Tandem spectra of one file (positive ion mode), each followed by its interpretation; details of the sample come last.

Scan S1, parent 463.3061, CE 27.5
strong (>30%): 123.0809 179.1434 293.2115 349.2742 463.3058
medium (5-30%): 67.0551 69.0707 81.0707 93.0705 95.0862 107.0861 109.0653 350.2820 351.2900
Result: The ion is C27H43O6+. Class: Fatty Acyls.
Fragment ions: 67.0551: C5H7+ | 69.0707: C5H9+ | 81.0707: C6H9+ | 93.0705: C7H9+ | 95.0862: C7H11+ | 107.0861: C8H11+ | 109.0653: C7H9O+ | 123.0809: C8H11O+ | 179.1434: C12H19O+ | 293.2115: C18H29O3+ | 349.2742: C22H37O3+ | 350.2820: C22H38O3+• | 351.2900: C22H39O3+ | 463.3058: C27H43O6+ (precursor)

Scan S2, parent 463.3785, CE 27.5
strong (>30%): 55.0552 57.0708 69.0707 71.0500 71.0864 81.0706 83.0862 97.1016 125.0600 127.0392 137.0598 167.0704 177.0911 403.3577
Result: C29H51O4+; most likely C29H50O4 as [M+H]+. No structure assigned.
Possible structures for C29H50O4 [M+H]+ (probability): 0.25 Alpha-Tocospiro A, CC(=O)C1(O)C(C)=C(C)C(=O)C12CCC(C)(CCCC(C)CCCC(C)CCCC(C)C)O2 | 0.18 CC(=O)C12OC(C)(CCCC(C)CCCC(C)CCCC(C)C)CCC1(O)C(=O)C(C)=C2C | 0.15 CC1=C(C)C(=O)C2(CCC(C)(O)CCCC(C)CCCC(C)CCCC(C)C)OC2(C)C1=O | 0.42 none of these
Fragment ions: 55.0552: C4H7+ | 57.0708: C4H9+ | 69.0707: C5H9+ | 71.0500: C4H7O+ | 71.0864: C5H11+ | 81.0706: C6H9+ | 83.0862: C6H11+ | 97.1016: C7H13+ | 125.0600: C7H9O2+ | 127.0392: C6H7O3+ | 137.0598: C8H9O2+ | 167.0704: C9H11O3+ | 177.0911: C11H13O2+ | 403.3577: C27H47O2+ loss of C2H4O2

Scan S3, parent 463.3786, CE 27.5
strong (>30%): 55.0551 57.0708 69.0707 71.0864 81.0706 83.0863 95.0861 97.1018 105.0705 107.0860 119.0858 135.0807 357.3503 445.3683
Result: The ion is C29H51O4+.
Possible structures for C29H50O4 [M+H]+ (probability): 0.11 Alpha-Tocospiro A, CC(=O)C1(O)C(C)=C(C)C(=O)C12CCC(C)(CCCC(C)CCCC(C)CCCC(C)C)O2 | 0.07 CC1=C2CCC(C)(CCCC(C)CCCC(C)CCCC(C)C)OC23OC3(C)C(C)(O)C1=O | 0.04 CC1=C(CCC(C)(O)CCCC(C)CCCC(C)CCCC(C)C)C(=O)C2(C)OC2(C)C1=O | 0.04 CC1=C(C)C(=O)C2(CCC(C)(O)CCCC(C)CCCC(C)CCCC(C)C)OC2(C)C1=O | 0.74 none of these
Fragment ions: 55.0551: C4H7+ | 57.0708: C4H9+ | 69.0707: C5H9+ | 71.0864: C5H11+ | 81.0706: C6H9+ | 83.0863: C6H11+ | 95.0861: C7H11+ | 97.1018: C7H13+ | 105.0705: C8H9+ | 107.0860: C8H11+ | 119.0858: C9H11+ | 135.0807: C9H11O+ | 445.3683: C29H49O3+ loss of H2O

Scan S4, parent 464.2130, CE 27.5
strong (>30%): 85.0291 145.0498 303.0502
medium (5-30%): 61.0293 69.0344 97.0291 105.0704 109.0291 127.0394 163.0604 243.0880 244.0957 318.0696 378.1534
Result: C20H34NO11+; most likely C20H30O11 as [M+NH4]+. No structure assigned. Class: Organooxygen compounds.
Fragment ions: 61.0293: C2H5O2+ | 69.0344: C4H5O+ | 85.0291: C4H5O2+ | 97.0291: C5H5O2+ | 105.0704: C8H9+ | 109.0291: C6H5O2+ | 127.0394: C6H7O3+ | 145.0498: C6H9O4+ | 163.0604: C6H11O5+ | 243.0880: C11H15O6+ | 244.0957: C11H16O6+• | 378.1534: C16H26O10+•

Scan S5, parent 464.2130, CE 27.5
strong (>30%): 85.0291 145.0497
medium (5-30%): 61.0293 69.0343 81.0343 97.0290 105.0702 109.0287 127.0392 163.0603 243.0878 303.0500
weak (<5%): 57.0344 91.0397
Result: C20H34NO11+; most likely C20H30O11 as [M+NH4]+. No structure assigned. Class: Organooxygen compounds.
Possible structures for C20H30O11 [M+NH4]+ (probability): 0.13 OCC1OC(OCC2OC(OCCc3ccccc3)C(O)C(O)C2O)C(O)C(O)C1O | 0.07 Phenethyl sophoroside, OCC1OC(OC2C(OCCc3ccccc3)OC(CO)C(O)C2O)C(O)C(O)C1O | 0.80 none of these
Fragment ions: 57.0344: C3H5O+ | 61.0293: C2H5O2+ | 69.0343: C4H5O+ | 81.0343: C5H5O+ | 85.0291: C4H5O2+ | 91.0397: C3H7O3+ | 97.0290: C5H5O2+ | 105.0702: C8H9+ | 109.0287: C6H5O2+ | 127.0392: C6H7O3+ | 145.0497: C6H9O4+ | 163.0603: C6H11O5+ | 243.0878: C11H15O6+

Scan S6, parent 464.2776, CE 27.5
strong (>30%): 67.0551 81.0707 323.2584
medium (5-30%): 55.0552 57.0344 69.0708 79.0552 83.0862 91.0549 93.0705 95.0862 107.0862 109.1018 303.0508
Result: Fragments are those of a lysophosphatidylethanolamine. Mass fits LPE 17:2, C22H42NO7P, as [M+H]+. Double-bond position and branching are not determined.
Fragment ions: 55.0552: C4H7+ | 57.0344: C3H5O+ | 67.0551: C5H7+ | 69.0708: C5H9+ | 79.0552: C6H7+ | 81.0707: C6H9+ | 83.0862: C6H11+ | 91.0549: C7H7+ | 93.0705: C7H9+ | 95.0862: C7H11+ | 107.0862: C8H11+ | 109.1018: C8H13+ | 323.2584: C20H35O3+

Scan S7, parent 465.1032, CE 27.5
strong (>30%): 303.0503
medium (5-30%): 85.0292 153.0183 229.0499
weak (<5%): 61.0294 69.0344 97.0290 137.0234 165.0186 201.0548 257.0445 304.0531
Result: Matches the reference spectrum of Hyperoside. Formula C21H20O12, ion [M+H]+, structure O=c1c(OC2OC(CO)C(O)C(O)C2O)c(-c2ccc(O)c(O)c2)oc2cc(O)cc(O)c12. Alternative with the same formula: Isoquercitroside (O=c1c(OC2OC(C(O)CO)C(O)C2O)c(-c2ccc(O)c(O)c2)oc2cc(O)cc(O)c12). (Flavonoids).
Fragment ions: 61.0294: C2H5O2+ | 69.0344: C4H5O+ | 85.0292: C4H5O2+ | 97.0290: C5H5O2+ | 137.0234: C7H5O3+ | 153.0183: C7H5O4+ | 165.0186: C8H5O4+ | 201.0548: C12H9O3+ | 229.0499: C13H9O4+ | 257.0445: C14H9O5+ | 303.0503: C15H11O7+

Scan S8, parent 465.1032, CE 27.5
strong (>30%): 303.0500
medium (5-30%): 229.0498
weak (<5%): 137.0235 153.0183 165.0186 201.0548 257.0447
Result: The ion is C21H21O12+. Class: Flavonoids.
Fragment ions: 153.0183: C7H5O4+ | 229.0498: C13H9O4+ | 303.0500: C15H11O7+

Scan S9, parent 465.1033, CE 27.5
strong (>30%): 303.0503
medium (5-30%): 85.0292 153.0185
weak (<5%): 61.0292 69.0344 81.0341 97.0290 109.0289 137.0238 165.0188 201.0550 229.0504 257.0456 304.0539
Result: Neutral formula C21H20O12 ([M+H]+); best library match Hyperoside, SMILES c12c(O)cc(O)cc1oc(-c1ccc(O)c(O)c1)c(OC1OC(CO)C(O)C(O)C1O)c2=O. Ambiguous: Isoquercitroside (O=c1c(OC2OC(C(O)CO)C(O)C2O)c(-c2ccc(O)c(O)c2)oc2cc(O)cc(O)c12) fits too. Compound class: Phenylpropanoids and polyketides > Flavonoids.
Fragment ions: 61.0292: C2H5O2+ | 69.0344: C4H5O+ | 81.0341: C5H5O+ | 85.0292: C4H5O2+ | 97.0290: C5H5O2+ | 109.0289: C6H5O2+ | 137.0238: C7H5O3+ | 153.0185: C7H5O4+ | 165.0188: C8H5O4+ | 201.0550: C12H9O3+ | 229.0504: C13H9O4+ | 257.0456: C14H9O5+ | 303.0503: C15H11O7+

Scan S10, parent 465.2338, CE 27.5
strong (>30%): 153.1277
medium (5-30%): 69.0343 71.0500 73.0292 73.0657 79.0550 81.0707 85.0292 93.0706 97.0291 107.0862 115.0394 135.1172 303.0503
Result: The ion is C21H37O11+.
Fragment ions: 69.0343: C4H5O+ | 71.0500: C4H7O+ | 73.0292: C3H5O2+ | 73.0657: C4H9O+ | 79.0550: C6H7+ | 81.0707: C6H9+ | 85.0292: C4H5O2+ | 93.0706: C7H9+ | 97.0291: C5H5O2+ | 107.0862: C8H11+ | 115.0394: C5H7O3+ | 135.1172: C10H15+ | 153.1277: C10H17O+

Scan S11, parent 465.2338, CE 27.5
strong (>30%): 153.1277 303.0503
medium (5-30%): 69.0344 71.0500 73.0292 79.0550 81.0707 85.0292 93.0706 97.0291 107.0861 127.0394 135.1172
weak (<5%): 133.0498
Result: The ion is C21H37O11+.
Fragment ions: 69.0344: C4H5O+ | 71.0500: C4H7O+ | 73.0292: C3H5O2+ | 79.0550: C6H7+ | 81.0707: C6H9+ | 85.0292: C4H5O2+ | 93.0706: C7H9+ | 97.0291: C5H5O2+ | 107.0861: C8H11+ | 127.0394: C6H7O3+ | 133.0498: C5H9O4+ | 135.1172: C10H15+ | 153.1277: C10H17O+

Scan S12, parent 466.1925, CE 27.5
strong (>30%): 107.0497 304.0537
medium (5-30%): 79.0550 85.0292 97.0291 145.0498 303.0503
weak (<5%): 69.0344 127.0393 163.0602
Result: C19H32NO12+; most likely C19H28O12 as [M+NH4]+. No structure assigned. Class: Organooxygen compounds.
Fragment ions: 79.0550: C6H7+ | 85.0292: C4H5O2+ | 97.0291: C5H5O2+ | 107.0497: C7H7O+ | 145.0498: C6H9O4+

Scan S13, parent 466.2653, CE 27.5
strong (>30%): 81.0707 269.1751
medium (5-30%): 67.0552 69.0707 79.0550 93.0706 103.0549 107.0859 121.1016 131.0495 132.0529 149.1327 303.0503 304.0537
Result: C21H40NO10+; most likely C21H36O10 as [M+NH4]+. No structure assigned.
Fragment ions: 67.0552: C5H7+ | 69.0707: C5H9+ | 79.0550: C6H7+ | 81.0707: C6H9+ | 93.0706: C7H9+ | 103.0549: C8H7+ | 107.0859: C8H11+ | 121.1016: C9H13+ | 131.0495: C9H7O+ | 149.1327: C11H17+ | 269.1751: C15H25O4+

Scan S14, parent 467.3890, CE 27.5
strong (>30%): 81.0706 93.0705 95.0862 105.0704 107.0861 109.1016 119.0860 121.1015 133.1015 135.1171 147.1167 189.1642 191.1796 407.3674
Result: The ion is C32H51O2+. Class: Prenol lipids.
Fragment ions: 81.0706: C6H9+ | 93.0705: C7H9+ | 95.0862: C7H11+ | 105.0704: C8H9+ | 107.0861: C8H11+ | 109.1016: C8H13+ | 119.0860: C9H11+ | 121.1015: C9H13+ | 133.1015: C10H13+ | 135.1171: C10H15+ | 147.1167: C11H15+ | 189.1642: C14H21+ | 191.1796: C14H23+ | 407.3674: C30H47+ loss of C2H4O2

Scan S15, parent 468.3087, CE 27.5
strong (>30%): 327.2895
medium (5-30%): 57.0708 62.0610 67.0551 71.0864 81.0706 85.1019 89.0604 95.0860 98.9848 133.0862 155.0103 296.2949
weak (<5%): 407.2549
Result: Fragments are those of a lysophosphatidylethanolamine. Mass fits LPE 17:0, C22H46NO7P, as [M+H]+.
Fragment ions: 57.0708: C4H9+ | 62.0610: C2H8NO+ | 67.0551: C5H7+ | 71.0864: C5H11+ | 81.0706: C6H9+ | 85.1019: C6H13+ | 89.0604: C4H9O2+ | 95.0860: C7H11+ | 98.9848: H4O4P+ | 133.0862: C6H13O3+ | 155.0103: C3H8O5P+ | 296.2949: C19H38NO+ | 327.2895: C20H39O3+

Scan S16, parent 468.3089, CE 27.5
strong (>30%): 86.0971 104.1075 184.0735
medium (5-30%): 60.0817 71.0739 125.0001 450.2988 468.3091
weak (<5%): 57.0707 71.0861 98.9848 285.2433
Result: [M+H]+ of LPC 14:0, C22H46NO7P (rule-based lipid annotation).
Fragment ions: 60.0817: C3H10N+ | 86.0971: C5H12N+ | 98.9848: H4O4P+ | 104.1075: C5H14NO+ | 125.0001: C2H6O4P+ | 184.0735: C5H15NO4P+ | 450.2988: C22H45NO6P+ loss of H2O | 468.3091: C22H47NO7P+ (precursor)

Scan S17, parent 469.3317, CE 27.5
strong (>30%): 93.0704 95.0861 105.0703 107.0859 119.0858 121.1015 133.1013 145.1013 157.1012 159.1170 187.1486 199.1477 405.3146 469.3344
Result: C30H45O4+; most likely C30H44O4 as [M+H]+. No structure assigned. Class: Prenol lipids.
Possible structures for C30H44O4 [M+H]+ (probability): 0.08 CC1(C(=O)O)CCC2(C)CCC3(C)C(=C2C1)CC(=O)C1C2(C)CCC(=O)C(C)(C)C2CCC13C | 0.03 CC1(C)CCC23CCC4(C)C(CCC5C6(C)CC(=O)C(=O)C(C)(C)C6CCC54C)C2C1OC3=O | 0.89 none of these
Fragment ions: 93.0704: C7H9+ | 95.0861: C7H11+ | 105.0703: C8H9+ | 107.0859: C8H11+ | 119.0858: C9H11+ | 121.1015: C9H13+ | 133.1013: C10H13+ | 145.1013: C11H13+ | 157.1012: C12H13+ | 159.1170: C12H15+ | 187.1486: C14H19+ | 199.1477: C15H19+ | 469.3344: C30H45O4+ (precursor)

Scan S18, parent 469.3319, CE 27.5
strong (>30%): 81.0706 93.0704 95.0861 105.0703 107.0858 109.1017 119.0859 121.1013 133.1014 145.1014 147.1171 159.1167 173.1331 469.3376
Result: Level 3: C30H44O4 | [M+H]+ | CC1(C(=O)O)CCC2(C)CCC3(C)C(=C2C1)CC(=O)C1C2(C)CCC(=O)C(C)(C)C2CCC13C or isomer.
Fragment ions: 81.0706: C6H9+ | 93.0704: C7H9+ | 95.0861: C7H11+ | 105.0703: C8H9+ | 107.0858: C8H11+ | 109.1017: C8H13+ | 119.0859: C9H11+ | 121.1013: C9H13+ | 133.1014: C10H13+ | 145.1014: C11H13+ | 147.1171: C11H15+ | 159.1167: C12H15+ | 173.1331: C13H17+ | 469.3376: C30H45O4+ (precursor)

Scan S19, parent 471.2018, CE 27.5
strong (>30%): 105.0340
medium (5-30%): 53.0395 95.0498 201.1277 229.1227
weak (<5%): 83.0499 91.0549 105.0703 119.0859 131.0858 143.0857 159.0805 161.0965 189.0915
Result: The ion is C26H31O8+.
Fragment ions: 53.0395: C4H5+ | 95.0498: C6H7O+ | 105.0340: C7H5O+ | 105.0703: C8H9+ | 131.0858: C10H11+ | 161.0965: C11H13O+ | 189.0915: C12H13O2+ | 201.1277: C14H17O+ | 229.1227: C15H17O2+

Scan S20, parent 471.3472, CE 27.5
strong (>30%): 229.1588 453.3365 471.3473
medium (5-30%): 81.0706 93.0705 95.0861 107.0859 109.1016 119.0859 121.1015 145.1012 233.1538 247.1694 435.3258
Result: C30H47O4+; most likely C30H46O4 as [M+H]+. No structure assigned.
Fragment ions: 81.0706: C6H9+ | 93.0705: C7H9+ | 95.0861: C7H11+ | 107.0859: C8H11+ | 109.1016: C8H13+ | 119.0859: C9H11+ | 121.1015: C9H13+ | 145.1012: C11H13+ | 229.1588: C16H21O+ | 233.1538: C15H21O2+ | 247.1694: C16H23O2+ | 435.3258: C30H43O2+ loss of 2 H2O | 453.3365: C30H45O3+ loss of H2O | 471.3473: C30H47O4+ (precursor)

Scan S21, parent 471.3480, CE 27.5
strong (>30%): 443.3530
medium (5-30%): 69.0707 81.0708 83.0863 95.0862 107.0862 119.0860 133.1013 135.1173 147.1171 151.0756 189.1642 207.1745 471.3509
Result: The ion is C30H47O4+.
Fragment ions: 69.0707: C5H9+ | 81.0708: C6H9+ | 83.0863: C6H11+ | 95.0862: C7H11+ | 107.0862: C8H11+ | 119.0860: C9H11+ | 133.1013: C10H13+ | 135.1173: C10H15+ | 147.1171: C11H15+ | 151.0756: C9H11O2+ | 189.1642: C14H21+ | 207.1745: C14H23O+ | 443.3530: C29H47O3+ loss of CO | 471.3509: C30H47O4+ (precursor)

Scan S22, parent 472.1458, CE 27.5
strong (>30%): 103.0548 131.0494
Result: Formula only (level 4): C20H22O12, [M+NH4]+.
Fragment ions: 103.0548: C8H7+ | 131.0494: C9H7O+

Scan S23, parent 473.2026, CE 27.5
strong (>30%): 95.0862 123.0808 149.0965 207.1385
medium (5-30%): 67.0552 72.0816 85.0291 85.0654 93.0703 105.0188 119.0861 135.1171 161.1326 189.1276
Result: The ion is C22H33O11+.
Fragment ions: 67.0552: C5H7+ | 85.0291: C4H5O2+ | 85.0654: C5H9O+ | 93.0703: C7H9+ | 95.0862: C7H11+ | 105.0188: C3H5O4+ | 119.0861: C9H11+ | 123.0808: C8H11O+ | 135.1171: C10H15+ | 149.0965: C10H13O+ | 161.1326: C12H17+ | 189.1276: C13H17O+ | 207.1385: C13H19O2+

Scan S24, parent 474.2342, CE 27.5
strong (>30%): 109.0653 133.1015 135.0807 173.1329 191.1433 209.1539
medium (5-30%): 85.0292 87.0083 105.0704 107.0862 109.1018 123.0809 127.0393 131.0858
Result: C22H36NO10+; most likely C22H32O10 as [M+NH4]+. No structure assigned.
Fragment ions: 85.0292: C4H5O2+ | 87.0083: C3H3O3+ | 105.0704: C8H9+ | 107.0862: C8H11+ | 109.0653: C7H9O+ | 109.1018: C8H13+ | 123.0809: C8H11O+ | 127.0393: C6H7O3+ | 131.0858: C10H11+ | 133.1015: C10H13+ | 135.0807: C9H11O+ | 173.1329: C13H17+ | 191.1433: C13H19O+ | 209.1539: C13H21O2+

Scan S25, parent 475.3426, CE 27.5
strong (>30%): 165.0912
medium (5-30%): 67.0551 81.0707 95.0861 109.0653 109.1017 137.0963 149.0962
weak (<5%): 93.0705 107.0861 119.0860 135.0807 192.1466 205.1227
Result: The ion is C29H47O5+. Class: Prenol lipids.
Fragment ions: 67.0551: C5H7+ | 81.0707: C6H9+ | 95.0861: C7H11+ | 109.0653: C7H9O+ | 109.1017: C8H13+ | 119.0860: C9H11+ | 137.0963: C9H13O+ | 149.0962: C10H13O+ | 165.0912: C10H13O2+ | 205.1227: C13H17O2+

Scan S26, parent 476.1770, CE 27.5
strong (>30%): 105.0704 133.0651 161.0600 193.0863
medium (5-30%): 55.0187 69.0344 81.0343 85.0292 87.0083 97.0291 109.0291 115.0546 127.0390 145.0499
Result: C20H30NO12+; most likely C20H26O12 as [M+NH4]+. No structure assigned. Class: Organooxygen compounds.
Possible structures for C20H26O12 [M+NH4]+ (probability): 0.20 COc1cc(C=CCO)cc(OC)c1OC1OC(COC(=O)CC(=O)O)C(O)C(O)C1O (in silico) | 0.80 none of these
Fragment ions: 55.0187: C3H3O+ | 69.0344: C4H5O+ | 81.0343: C5H5O+ | 85.0292: C4H5O2+ | 87.0083: C3H3O3+ | 97.0291: C5H5O2+ | 105.0704: C8H9+ | 109.0291: C6H5O2+ | 115.0546: C9H7+ | 127.0390: C6H7O3+ | 133.0651: C9H9O+ | 145.0499: C6H9O4+ | 161.0600: C10H9O2+ | 193.0863: C11H13O3+

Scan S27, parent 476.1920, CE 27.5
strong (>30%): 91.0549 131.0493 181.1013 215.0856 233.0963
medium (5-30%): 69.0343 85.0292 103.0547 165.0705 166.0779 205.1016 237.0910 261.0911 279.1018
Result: C24H30NO9+; most likely C24H26O9 as [M+NH4]+. No structure assigned.
Fragment ions: 69.0343: C4H5O+ | 85.0292: C4H5O2+ | 91.0549: C7H7+ | 103.0547: C8H7+ | 131.0493: C9H7O+ | 165.0705: C13H9+ | 166.0779: C13H10+• | 181.1013: C14H13+ | 205.1016: C16H13+ | 215.0856: C17H11+ | 233.0963: C17H13O+ | 237.0910: C16H13O2+ | 261.0911: C18H13O2+ | 279.1018: C18H15O3+

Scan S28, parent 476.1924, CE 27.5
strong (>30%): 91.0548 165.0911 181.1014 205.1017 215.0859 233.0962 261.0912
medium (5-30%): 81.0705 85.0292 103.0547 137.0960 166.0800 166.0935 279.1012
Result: C24H30NO9+; most likely C24H26O9 as [M+NH4]+. No structure assigned.
Fragment ions: 81.0705: C6H9+ | 85.0292: C4H5O2+ | 91.0548: C7H7+ | 103.0547: C8H7+ | 137.0960: C9H13O+ | 165.0911: C10H13O2+ | 181.1014: C14H13+ | 205.1017: C16H13+ | 215.0859: C17H11+ | 233.0962: C17H13O+ | 261.0912: C18H13O2+

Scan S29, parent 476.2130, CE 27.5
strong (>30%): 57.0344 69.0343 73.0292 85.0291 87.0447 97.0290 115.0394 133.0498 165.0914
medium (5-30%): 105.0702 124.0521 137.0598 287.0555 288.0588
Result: The ion is C21H34NO11+. Class: Organooxygen compounds.
Fragment ions: 57.0344: C3H5O+ | 69.0343: C4H5O+ | 73.0292: C3H5O2+ | 85.0291: C4H5O2+ | 87.0447: C4H7O2+ | 97.0290: C5H5O2+ | 105.0702: C8H9+ | 115.0394: C5H7O3+ | 124.0521: C7H8O2+• | 133.0498: C5H9O4+ | 137.0598: C8H9O2+ | 165.0914: C10H13O2+

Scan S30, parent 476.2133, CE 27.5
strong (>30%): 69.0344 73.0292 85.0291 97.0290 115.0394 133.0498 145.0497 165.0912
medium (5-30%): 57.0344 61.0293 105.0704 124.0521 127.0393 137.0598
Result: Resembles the [M+NH4]+ spectrum of Glucopyranoside, 2-phenylethyl 2-O-beta-D-xylopyranosyl- (OCC1OC(OCCc2ccccc2)C(OC2OCC(O)C(O)C2O)C(O)C1O, m/z 434.2021); the precursor differs by +C2H2O. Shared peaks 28, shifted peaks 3. That gives C21H30O11 ([M+NH4]+). The link is tentative.
Fragment ions: 57.0344: C3H5O+ | 61.0293: C2H5O2+ | 69.0344: C4H5O+ | 73.0292: C3H5O2+ | 85.0291: C4H5O2+ | 97.0290: C5H5O2+ | 105.0704: C8H9+ | 115.0394: C5H7O3+ | 127.0393: C6H7O3+ | 133.0498: C5H9O4+ | 145.0497: C6H9O4+

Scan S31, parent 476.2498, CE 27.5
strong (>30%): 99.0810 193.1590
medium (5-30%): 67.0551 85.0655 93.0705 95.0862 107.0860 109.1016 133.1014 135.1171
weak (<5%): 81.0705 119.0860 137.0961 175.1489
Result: C22H38NO10+; most likely C22H34O10 as [M+NH4]+. No structure assigned.
Fragment ions: 67.0551: C5H7+ | 81.0705: C6H9+ | 85.0655: C5H9O+ | 93.0705: C7H9+ | 95.0862: C7H11+ | 99.0810: C6H11O+ | 107.0860: C8H11+ | 109.1016: C8H13+ | 119.0860: C9H11+ | 133.1014: C10H13+ | 135.1171: C10H15+ | 137.0961: C9H13O+ | 175.1489: C13H19+ | 193.1590: C13H21O+

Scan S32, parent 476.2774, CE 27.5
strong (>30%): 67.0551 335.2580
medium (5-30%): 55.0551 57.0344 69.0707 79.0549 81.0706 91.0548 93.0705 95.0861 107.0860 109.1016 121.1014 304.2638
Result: LPE 18:3, C23H42NO7P, [M+H]+; lysophosphatidylethanolamine by its class-specific fragments.
Fragment ions: 55.0551: C4H7+ | 57.0344: C3H5O+ | 67.0551: C5H7+ | 69.0707: C5H9+ | 79.0549: C6H7+ | 81.0706: C6H9+ | 91.0548: C7H7+ | 93.0705: C7H9+ | 95.0861: C7H11+ | 107.0860: C8H11+ | 109.1016: C8H13+ | 121.1014: C9H13+ | 304.2638: C20H34NO+ | 335.2580: C21H35O3+

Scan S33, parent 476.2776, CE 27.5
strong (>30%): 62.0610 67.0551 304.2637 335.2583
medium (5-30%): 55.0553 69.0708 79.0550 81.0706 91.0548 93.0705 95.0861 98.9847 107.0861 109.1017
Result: Level 3: LPE 18:3 | C23H42NO7P | [M+H]+.
Fragment ions: 55.0553: C4H7+ | 62.0610: C2H8NO+ | 67.0551: C5H7+ | 69.0708: C5H9+ | 79.0550: C6H7+ | 81.0706: C6H9+ | 91.0548: C7H7+ | 93.0705: C7H9+ | 95.0861: C7H11+ | 98.9847: H4O4P+ | 107.0861: C8H11+ | 109.1017: C8H13+ | 304.2637: C20H34NO+ | 335.2583: C21H35O3+

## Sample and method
Study organism: Euonymus alatus
Instrument: Q Exactive
Study: Reference metabolome of Euonymus alatus, several tissues, redundant spectra removed
